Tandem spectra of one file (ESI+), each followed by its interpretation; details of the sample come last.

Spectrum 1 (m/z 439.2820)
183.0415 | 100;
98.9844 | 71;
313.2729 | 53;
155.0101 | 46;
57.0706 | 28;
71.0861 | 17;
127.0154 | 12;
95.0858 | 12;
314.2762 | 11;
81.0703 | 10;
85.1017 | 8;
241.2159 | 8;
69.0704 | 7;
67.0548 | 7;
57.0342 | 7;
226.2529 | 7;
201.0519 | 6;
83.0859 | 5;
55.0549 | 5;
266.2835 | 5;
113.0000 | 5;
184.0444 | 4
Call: Likely formula C21H43O7P ([M+H]+, ion C21H44O7P+). Likely class: Glycerophospholipids. (p = 0.95). It comes off at 3.5 min.
Assigned peaks: 55.0549 C4H7+; 57.0342 C3H5O+; 57.0706 C4H9+; 67.0548 C5H7+; 69.0704 C5H9+; 71.0861 C5H11+; 81.0703 C6H9+; 83.0859 C6H11+; 85.1017 C6H13+; 95.0858 C7H11+; 98.9844 H4O4P+; 113.0000 CH6O4P+; 127.0154 C2H8O4P+; 155.0101 C3H8O5P+; 183.0415 C5H12O5P+; 201.0519 C5H14O6P+; 241.2159 C15H29O2+; 313.2729 C19H37O3+
Structure candidates for C21H43O7P [M+H]+, most likely first: CCCCCCCCCCCCCCCC(=O)OCC(O)COP(=O)(O)OCC (44%); CCCCCCCCCCCCCCCC(=O)OCC(O)COP(=O)(OC)OC (16%); other (40%)

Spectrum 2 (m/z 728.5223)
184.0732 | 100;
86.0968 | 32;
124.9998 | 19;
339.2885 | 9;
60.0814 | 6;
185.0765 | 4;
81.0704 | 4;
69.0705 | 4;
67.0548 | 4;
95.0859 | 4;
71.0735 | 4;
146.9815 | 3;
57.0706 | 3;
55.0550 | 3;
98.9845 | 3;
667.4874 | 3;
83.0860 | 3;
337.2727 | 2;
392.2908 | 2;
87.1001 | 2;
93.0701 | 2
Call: Likely formula C40H74NO8P ([M+H]+, ion C40H75NO8P+). Likely class: Glycerophospholipids. (p = 0.95). It comes off at 3.6 min.
Assigned peaks: 60.0814 C3H10N+; 67.0548 C5H7+; 69.0705 C5H9+; 81.0704 C6H9+; 86.0968 C5H12N+; 124.9998 C2H6O4P+; 184.0732 C5H15NO4P+; 339.2885 C21H39O3+

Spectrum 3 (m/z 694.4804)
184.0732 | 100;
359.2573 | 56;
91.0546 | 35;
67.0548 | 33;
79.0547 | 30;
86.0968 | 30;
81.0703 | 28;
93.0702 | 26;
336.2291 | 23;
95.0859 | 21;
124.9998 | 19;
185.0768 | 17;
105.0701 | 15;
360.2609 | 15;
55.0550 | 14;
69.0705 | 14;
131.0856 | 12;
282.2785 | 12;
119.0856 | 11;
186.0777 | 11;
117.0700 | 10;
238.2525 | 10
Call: The ion is best explained as C39H69NO7P+. It comes off at 3.6 min.
Assigned peaks: 55.0550 C4H7+; 67.0548 C5H7+; 69.0705 C5H9+; 79.0547 C6H7+; 81.0703 C6H9+; 86.0968 C5H12N+; 91.0546 C7H7+; 93.0702 C7H9+; 95.0859 C7H11+; 105.0701 C8H9+; 117.0700 C9H9+; 119.0856 C9H11+; 124.9998 C2H6O4P+; 131.0856 C10H11+; 184.0732 C5H15NO4P+; 238.2525 C16H32N+; 282.2785 C18H36NO+; 336.2291 C16H35NO4P+; 359.2573 C23H35O3+

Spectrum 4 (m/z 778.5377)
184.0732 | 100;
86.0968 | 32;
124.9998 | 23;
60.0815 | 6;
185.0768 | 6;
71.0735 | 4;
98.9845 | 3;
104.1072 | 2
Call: The ion is C42H78NNaO8P+. Likely class: Glycerophospholipids. Another ion of the same compound would help confirm this. (p = 0.97). It comes off at 3.6 min.
Assigned peaks: 60.0815 C3H10N+; 86.0968 C5H12N+

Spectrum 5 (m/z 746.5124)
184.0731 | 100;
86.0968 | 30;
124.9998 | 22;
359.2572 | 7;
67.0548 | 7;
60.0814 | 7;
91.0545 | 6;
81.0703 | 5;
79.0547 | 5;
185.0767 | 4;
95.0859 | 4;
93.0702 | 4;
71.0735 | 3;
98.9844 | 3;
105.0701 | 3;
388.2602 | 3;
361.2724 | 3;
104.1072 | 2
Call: Ion formula probably C43H73NO7P+. Another ion of the same compound would help confirm this. (p = 0.80). It comes off at 3.6 min.
Assigned peaks: 60.0814 C3H10N+; 67.0548 C5H7+; 79.0547 C6H7+; 81.0703 C6H9+; 86.0968 C5H12N+; 91.0545 C7H7+; 95.0859 C7H11+; 124.9998 C2H6O4P+; 184.0731 C5H15NO4P+; 359.2572 C23H35O3+

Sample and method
Organism: Mus musculus
Mass spectrometer: Q Exactive Plus
Study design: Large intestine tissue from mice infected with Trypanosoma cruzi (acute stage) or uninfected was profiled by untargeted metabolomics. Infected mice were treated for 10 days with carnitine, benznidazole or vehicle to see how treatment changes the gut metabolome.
Run details: material: large intestine tissue; intestine segment position: A; time: 10 days of treatment; health: uninfected; treatment: none (uninfected)
Dataset: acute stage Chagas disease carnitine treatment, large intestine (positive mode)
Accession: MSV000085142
